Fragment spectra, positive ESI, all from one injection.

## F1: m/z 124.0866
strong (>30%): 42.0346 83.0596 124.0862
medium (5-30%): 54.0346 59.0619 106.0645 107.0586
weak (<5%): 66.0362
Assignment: Ion formula C6H10N3+; adduct and structure open.
Peak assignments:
42.0346: C2H4N+ (loss of C4H6N2)
54.0346: C3H4N+ (loss of C3H6N2)
83.0596: C4H7N2+ (loss of C2H3N)
124.0862: C6H10N3+ (precursor)

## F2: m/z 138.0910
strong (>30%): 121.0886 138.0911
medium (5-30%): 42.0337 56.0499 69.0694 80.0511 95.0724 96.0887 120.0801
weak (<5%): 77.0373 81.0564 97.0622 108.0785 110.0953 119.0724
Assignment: Ion formula C8H12NO+; adduct and structure open.
Ranked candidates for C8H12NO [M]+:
1-hydroxy-2,4,6-trimethylpyridin-1-ium, Cc1cc(C)[n+](O)c(C)c1: 23%
1-(1-methyl-3,4-dihydropyridin-1-ium-5-yl)ethanone, CC(=O)C1=C[N+](C)=CCC1: 6%
Cc1cc[n+](C)c(C)c1O (in silico): 6%
not listed: 65%
Peak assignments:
42.0337: C2H4N+ (loss of C6H8O)
56.0499: C3H6N+ (loss of C5H6O)
69.0694: C5H9+ (loss of C3H3NO)
110.0953: C7H12N+ (loss of CO)
120.0801: C8H10N+ (loss of H2O)
121.0886: C8H11N+•
138.0911: C8H12NO+ (precursor)

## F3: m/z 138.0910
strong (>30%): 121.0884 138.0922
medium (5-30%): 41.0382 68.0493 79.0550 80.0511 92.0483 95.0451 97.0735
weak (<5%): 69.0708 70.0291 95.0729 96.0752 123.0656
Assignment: Ion formula C8H12NO+; adduct and structure open.
Ranked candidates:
2,4,6-Trimethylpyridine 1-oxide, Cc1cc(C)[n+]([O-])c(C)c1 as [M+H]+: 9%
1-hydroxy-2,4,5-trimethylpyridin-1-ium, Cc1cc(C)[n+](O)cc1C as [M]+: 5%
1-hydroxy-3,4,5-trimethylpyridin-1-ium, Cc1c[n+](O)cc(C)c1C as [M]+: 5%
not listed: 81%
Peak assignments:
41.0382: C3H5+ (loss of C5H7NO)
68.0493: C4H6N+ (loss of C4H6O)
69.0708: C5H9+ (loss of C3H3NO)
70.0291: C3H4NO+ (loss of C5H8)
79.0550: C6H7+ (loss of C2H5NO)
92.0483: C6H6N+ (loss of C2H6O)
121.0884: C8H11N+•
138.0922: C8H12NO+ (precursor)

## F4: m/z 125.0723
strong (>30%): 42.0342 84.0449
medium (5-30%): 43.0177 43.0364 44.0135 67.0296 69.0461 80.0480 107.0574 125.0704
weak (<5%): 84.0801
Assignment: Ion formula C6H9N2O+; adduct and structure open.
Peak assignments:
42.0342: C2H4N+ (loss of C4H5NO)
43.0177: C2H3O+ (loss of C4H6N2)
44.0135: CH2NO+ (loss of C5H7N)
67.0296: C3H3N2+ (loss of C3H6O)
84.0449: C4H6NO+ (loss of C2H3N)
125.0704: C6H9N2O+ (precursor)

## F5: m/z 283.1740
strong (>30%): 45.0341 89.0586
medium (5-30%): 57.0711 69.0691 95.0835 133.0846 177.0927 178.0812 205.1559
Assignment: Hexaethylene glycol, OCCOCCOCCOCCOCCOCCO; C12H26O7, [M+H]+. No standard was run. Likely class: Organooxygen compounds.
Ranked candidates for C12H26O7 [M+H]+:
Hexaethylene glycol, OCCOCCOCCOCCOCCOCCO: 94%
not listed: 6%
Peak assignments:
45.0341: C2H5O+
69.0691: C5H9+
89.0586: C4H9O2+ (*CCOCCO)
133.0846: C6H13O3+ (*CCOCCOCCO)

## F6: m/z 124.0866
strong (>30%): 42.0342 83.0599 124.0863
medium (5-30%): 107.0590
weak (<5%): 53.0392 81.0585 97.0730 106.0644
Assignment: Ion formula C6H10N3+; adduct and structure open.
Peak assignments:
42.0342: C2H4N+ (loss of C4H6N2)
53.0392: C4H5+ (loss of C2H5N3)
83.0599: C4H7N2+ (loss of C2H3N)
124.0863: C6H10N3+ (precursor)

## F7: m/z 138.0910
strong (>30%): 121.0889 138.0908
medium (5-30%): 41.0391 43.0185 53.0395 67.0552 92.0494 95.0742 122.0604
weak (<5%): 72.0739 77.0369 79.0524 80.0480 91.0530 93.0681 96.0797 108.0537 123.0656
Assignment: Ion formula C8H12NO+; adduct and structure open.
Ranked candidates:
2,4,6-Trimethylpyridine 1-oxide, Cc1cc(C)[n+]([O-])c(C)c1 as [M+H]+: 17%
1-hydroxy-3,4,5-trimethylpyridin-1-ium, Cc1c[n+](O)cc(C)c1C as [M]+: 9%
1-hydroxy-2,3,4-trimethylpyridin-1-ium, Cc1cc[n+](O)c(C)c1C as [M]+: 9%
1-hydroxy-2,3,6-trimethylpyridin-1-ium, Cc1ccc(C)[n+](O)c1C as [M]+: 8%
2,4,5-trimethyl-1-oxidopyridin-1-ium, Cc1cc(C)[n+]([O-])cc1C as [M+H]+: 4%
not listed: 53%
Peak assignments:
41.0391: C3H5+ (loss of C5H7NO)
43.0185: C2H3O+ (loss of C6H9N)
53.0395: C4H5+ (loss of C4H7NO)
67.0552: C5H7+ (loss of C3H5NO)
91.0530: C7H7+ (loss of CH5NO)
92.0494: C6H6N+ (loss of C2H6O)
121.0889: C8H11N+•
122.0604: C7H8NO+ (loss of CH4)
138.0908: C8H12NO+ (precursor)

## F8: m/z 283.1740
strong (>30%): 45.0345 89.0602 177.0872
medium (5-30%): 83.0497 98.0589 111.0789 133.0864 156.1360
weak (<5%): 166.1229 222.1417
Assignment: Hexaethylene glycol, OCCOCCOCCOCCOCCOCCO; C12H26O7, [M+H]+. No standard was run. Likely class: Organooxygen compounds.
Ranked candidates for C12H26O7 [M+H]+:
Hexaethylene glycol, OCCOCCOCCOCCOCCOCCO: 94%
not listed: 6%
Peak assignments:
45.0345: C2H5O+
83.0497: C5H7O+
89.0602: C4H9O2+ (*CCOCCO)
133.0864: C6H13O3+ (*CCOCCOCCO)

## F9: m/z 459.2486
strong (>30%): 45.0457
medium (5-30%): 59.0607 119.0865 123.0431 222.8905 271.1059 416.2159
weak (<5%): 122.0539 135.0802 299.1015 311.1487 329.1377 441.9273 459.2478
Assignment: No annotation.

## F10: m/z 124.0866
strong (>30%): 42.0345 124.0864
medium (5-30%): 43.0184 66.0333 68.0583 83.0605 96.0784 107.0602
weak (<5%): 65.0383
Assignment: Ion formula C6H10N3+; adduct and structure open.
Peak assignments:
42.0345: C2H4N+ (loss of C4H6N2)
65.0383: C5H5+ (loss of CH5N3)
66.0333: C4H4N+ (loss of C2H6N2)
83.0605: C4H7N2+ (loss of C2H3N)
107.0602: C6H7N2+ (loss of NH3)
124.0864: C6H10N3+ (precursor)

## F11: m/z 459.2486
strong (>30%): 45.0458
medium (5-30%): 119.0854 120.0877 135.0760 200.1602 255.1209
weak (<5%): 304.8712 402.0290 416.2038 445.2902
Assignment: No annotation.

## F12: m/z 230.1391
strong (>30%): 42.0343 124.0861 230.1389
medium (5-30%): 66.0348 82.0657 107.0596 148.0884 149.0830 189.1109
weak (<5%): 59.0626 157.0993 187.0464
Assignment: Ion formula C12H16N5+; adduct and structure open. Likely class: Diazines.
Peak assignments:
42.0343: C2H4N+
82.0657: C5H8N+
107.0596: C6H7N2+
124.0861: C6H10N3+
149.0830: C7H9N4+ (loss of C5H7N)
230.1389: C12H16N5+ (precursor)

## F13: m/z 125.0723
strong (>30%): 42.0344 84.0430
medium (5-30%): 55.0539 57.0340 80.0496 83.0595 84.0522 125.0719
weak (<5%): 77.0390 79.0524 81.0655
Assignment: Ion formula C6H9N2O+; adduct and structure open.
Peak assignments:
42.0344: C2H4N+ (loss of C4H5NO)
55.0539: C4H7+ (loss of C2H2N2O)
57.0340: C3H5O+ (loss of C3H4N2)
80.0496: C5H6N+ (loss of CH3NO)
83.0595: C4H7N2+ (loss of C2H2O)
125.0719: C6H9N2O+ (precursor)

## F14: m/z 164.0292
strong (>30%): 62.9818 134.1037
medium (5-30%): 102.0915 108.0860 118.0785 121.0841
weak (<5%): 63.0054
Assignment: No confident match or formula.

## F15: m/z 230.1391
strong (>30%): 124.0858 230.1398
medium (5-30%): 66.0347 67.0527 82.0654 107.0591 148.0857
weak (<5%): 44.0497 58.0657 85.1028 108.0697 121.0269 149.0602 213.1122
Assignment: Ion formula C12H16N5+; adduct and structure open. Likely class: Diazines.
Peak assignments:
44.0497: C2H6N+
58.0657: C3H8N+
66.0347: C4H4N+
82.0654: C5H8N+
107.0591: C6H7N2+
124.0858: C6H10N3+
148.0857: C8H10N3+ (loss of C4H6N2)
213.1122: C12H13N4+ (loss of NH3)
230.1398: C12H16N5+ (precursor)

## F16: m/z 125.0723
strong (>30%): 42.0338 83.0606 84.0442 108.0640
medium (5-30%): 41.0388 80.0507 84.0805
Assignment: Ion formula C6H9N2O+; adduct and structure open.
Peak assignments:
41.0388: C3H5+ (loss of C3H4N2O)
42.0338: C2H4N+ (loss of C4H5NO)
83.0606: C4H7N2+ (loss of C2H2O)
84.0442: C4H6NO+ (loss of C2H3N)

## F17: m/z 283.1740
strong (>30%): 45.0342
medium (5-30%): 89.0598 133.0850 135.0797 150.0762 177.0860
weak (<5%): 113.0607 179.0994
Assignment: Hexaethylene glycol, OCCOCCOCCOCCOCCOCCO; C12H26O7, [M+H]+. No standard was run. Likely class: Organooxygen compounds.
Ranked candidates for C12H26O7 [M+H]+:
Hexaethylene glycol, OCCOCCOCCOCCOCCOCCO: 95%
not listed: 5%
Peak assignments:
45.0342: C2H5O+
89.0598: C4H9O2+ (*CCOCCO)
133.0850: C6H13O3+ (*CCOCCOCCO)
135.0797: C9H11O+

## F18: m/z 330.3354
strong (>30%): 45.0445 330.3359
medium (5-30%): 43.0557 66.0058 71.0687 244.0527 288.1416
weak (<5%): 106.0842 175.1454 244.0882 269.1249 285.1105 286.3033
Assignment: No confident match or formula.

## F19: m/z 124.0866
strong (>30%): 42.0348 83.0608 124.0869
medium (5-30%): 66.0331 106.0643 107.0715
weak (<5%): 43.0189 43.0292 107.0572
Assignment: Ion formula C6H10N3+; adduct and structure open.
Peak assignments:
42.0348: C2H4N+ (loss of C4H6N2)
66.0331: C4H4N+ (loss of C2H6N2)
83.0608: C4H7N2+ (loss of C2H3N)
124.0869: C6H10N3+ (precursor)

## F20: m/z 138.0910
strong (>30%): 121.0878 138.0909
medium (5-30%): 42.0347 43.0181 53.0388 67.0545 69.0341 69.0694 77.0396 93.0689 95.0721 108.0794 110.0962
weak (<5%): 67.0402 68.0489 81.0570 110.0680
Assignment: Ion formula C8H12NO+; adduct and structure open.
Ranked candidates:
1-hydroxy-3,4,5-trimethylpyridin-1-ium, Cc1c[n+](O)cc(C)c1C as [M]+: 23%
1-hydroxy-2,4,6-trimethylpyridin-1-ium, Cc1cc(C)[n+](O)c(C)c1 as [M]+: 17%
1-hydroxy-2,3,5-trimethylpyridin-1-ium, Cc1cc(C)c(C)[n+](O)c1 as [M]+: 4%
2,3,4-trimethyl-1-oxidopyridin-1-ium, Cc1cc[n+]([O-])c(C)c1C as [M+H]+: 3%
not listed: 53%
Peak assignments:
42.0347: C2H4N+ (loss of C6H8O)
43.0181: C2H3O+ (loss of C6H9N)
53.0388: C4H5+ (loss of C4H7NO)
67.0545: C5H7+ (loss of C3H5NO)
68.0489: C4H6N+ (loss of C4H6O)
69.0341: C4H5O+ (loss of C4H7N)
69.0694: C5H9+ (loss of C3H3NO)
93.0689: C7H9+ (loss of CH3NO)
110.0962: C7H12N+ (loss of CO)
121.0878: C8H11N+•
138.0909: C8H12NO+ (precursor)

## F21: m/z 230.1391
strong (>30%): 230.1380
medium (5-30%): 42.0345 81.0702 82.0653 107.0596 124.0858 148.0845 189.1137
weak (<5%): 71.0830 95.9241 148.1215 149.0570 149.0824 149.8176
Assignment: Ion formula C12H16N5+; adduct and structure open. Likely class: Diazines.
Peak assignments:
42.0345: C2H4N+
81.0702: C6H9+
82.0653: C5H8N+
107.0596: C6H7N2+
124.0858: C6H10N3+
149.0824: C7H9N4+ (loss of C5H7N)
189.1137: C10H13N4+ (loss of C2H3N)
230.1380: C12H16N5+ (precursor)

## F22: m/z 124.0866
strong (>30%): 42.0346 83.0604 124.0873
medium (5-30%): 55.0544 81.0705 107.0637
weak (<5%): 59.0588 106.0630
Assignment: Ion formula C6H10N3+; adduct and structure open.
Peak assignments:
42.0346: C2H4N+ (loss of C4H6N2)
55.0544: C4H7+ (loss of C2H3N3)
83.0604: C4H7N2+ (loss of C2H3N)
124.0873: C6H10N3+ (precursor)

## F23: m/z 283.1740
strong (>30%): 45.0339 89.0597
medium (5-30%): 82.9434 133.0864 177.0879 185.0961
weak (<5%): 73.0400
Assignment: Hexaethylene glycol, OCCOCCOCCOCCOCCOCCO; C12H26O7, [M+H]+. No standard was run. Likely class: Organooxygen compounds.
Ranked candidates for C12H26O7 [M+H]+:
Hexaethylene glycol, OCCOCCOCCOCCOCCOCCO: 95%
not listed: 5%
Peak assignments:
45.0339: C2H5O+
89.0597: C4H9O2+ (*CCOCCO)
133.0864: C6H13O3+ (*CCOCCOCCO)

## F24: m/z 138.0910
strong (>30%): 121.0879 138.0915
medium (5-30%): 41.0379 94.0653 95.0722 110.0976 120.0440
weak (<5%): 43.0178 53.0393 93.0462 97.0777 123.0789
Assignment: Ion formula C8H12NO+; adduct and structure open.
Ranked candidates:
2,4,6-Trimethylpyridine 1-oxide, Cc1cc(C)[n+]([O-])c(C)c1 as [M+H]+: 17%
1-hydroxy-3,4,5-trimethylpyridin-1-ium, Cc1c[n+](O)cc(C)c1C as [M]+: 9%
1-hydroxy-2,3,4-trimethylpyridin-1-ium, Cc1cc[n+](O)c(C)c1C as [M]+: 9%
1-hydroxy-2,3,6-trimethylpyridin-1-ium, Cc1ccc(C)[n+](O)c1C as [M]+: 8%
2,4,5-trimethyl-1-oxidopyridin-1-ium, Cc1cc(C)[n+]([O-])cc1C as [M+H]+: 4%
not listed: 53%
Peak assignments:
41.0379: C3H5+ (loss of C5H7NO)
43.0178: C2H3O+ (loss of C6H9N)
53.0393: C4H5+ (loss of C4H7NO)
94.0653: C6H8N+ (loss of C2H4O)
121.0879: C8H11N+•
138.0915: C8H12NO+ (precursor)

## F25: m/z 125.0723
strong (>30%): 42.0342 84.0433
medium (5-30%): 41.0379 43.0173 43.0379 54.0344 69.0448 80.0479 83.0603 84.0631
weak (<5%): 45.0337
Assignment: Ion formula C6H9N2O+; adduct and structure open.
Peak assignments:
41.0379: C3H5+ (loss of C3H4N2O)
42.0342: C2H4N+ (loss of C4H5NO)
43.0173: C2H3O+ (loss of C4H6N2)
45.0337: C2H5O+ (loss of C4H4N2)
54.0344: C3H4N+ (loss of C3H5NO)
69.0448: C3H5N2+ (loss of C3H4O)
83.0603: C4H7N2+ (loss of C2H2O)
84.0433: C4H6NO+ (loss of C2H3N)

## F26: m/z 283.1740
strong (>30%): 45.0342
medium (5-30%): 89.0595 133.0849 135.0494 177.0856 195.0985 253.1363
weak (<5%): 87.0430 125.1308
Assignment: Hexaethylene glycol, OCCOCCOCCOCCOCCOCCO; C12H26O7, [M+H]+. No standard was run. Likely class: Organooxygen compounds.
Ranked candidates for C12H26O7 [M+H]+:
Hexaethylene glycol, OCCOCCOCCOCCOCCOCCO: 94%
not listed: 6%
Peak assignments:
45.0342: C2H5O+
89.0595: C4H9O2+ (*CCOCCO)
133.0849: C6H13O3+ (*CCOCCOCCO)

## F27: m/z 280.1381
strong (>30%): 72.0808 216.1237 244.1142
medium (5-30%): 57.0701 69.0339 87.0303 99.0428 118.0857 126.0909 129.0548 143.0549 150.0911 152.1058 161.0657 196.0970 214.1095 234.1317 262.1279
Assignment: Likely formula C11H21NO7 ([M+H]+, ion C11H22NO7+). Likely class: Carboxylic acids and derivatives.
Ranked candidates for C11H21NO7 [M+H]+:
CC(C)C(NCC(=O)C(O)C(O)C(O)CO)C(=O)O: 10%
N-(1-Deoxy-1-fructosyl)valine, CC(C)C(NCC1(O)OC(CO)C(O)C1O)C(=O)O: 8%
N-(1-deoxy-fructopyranos-1-yl)-valine betaine, CC(C)C(NCC1(O)OCC(O)C(O)C1O)C(=O)O: 3%
not listed: 79%
Peak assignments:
57.0701: C4H9+
69.0339: C4H5O+
72.0808: C4H10N+
99.0428: C5H7O2+
118.0857: C5H12NO2+
126.0909: C7H12NO+
129.0548: C6H9O3+
150.0911: C9H12NO+
152.1058: C9H14NO+
196.0970: C10H14NO3+ (loss of CH8O4)
216.1237: C10H18NO4+ (loss of CH2O2 + H2O)
234.1317: C10H20NO5+ (loss of CH2O2)
262.1279: C11H20NO6+ (loss of H2O)

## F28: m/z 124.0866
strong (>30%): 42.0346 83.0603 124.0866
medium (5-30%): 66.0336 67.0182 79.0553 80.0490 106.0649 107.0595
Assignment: Ion formula C6H10N3+; adduct and structure open.
Peak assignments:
42.0346: C2H4N+ (loss of C4H6N2)
66.0336: C4H4N+ (loss of C2H6N2)
80.0490: C5H6N+ (loss of CH4N2)
83.0603: C4H7N2+ (loss of C2H3N)
107.0595: C6H7N2+ (loss of NH3)
124.0866: C6H10N3+ (precursor)

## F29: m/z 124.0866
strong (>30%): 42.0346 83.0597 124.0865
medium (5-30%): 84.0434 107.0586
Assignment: Ion formula C6H10N3+; adduct and structure open.
Peak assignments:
42.0346: C2H4N+ (loss of C4H6N2)
83.0597: C4H7N2+ (loss of C2H3N)
124.0865: C6H10N3+ (precursor)

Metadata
Organism: Homo sapiens
Acquired on: 6545 Q-TOF LC/MS
Dataset: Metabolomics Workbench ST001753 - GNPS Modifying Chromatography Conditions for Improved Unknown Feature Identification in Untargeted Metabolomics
Keywords: GNPS
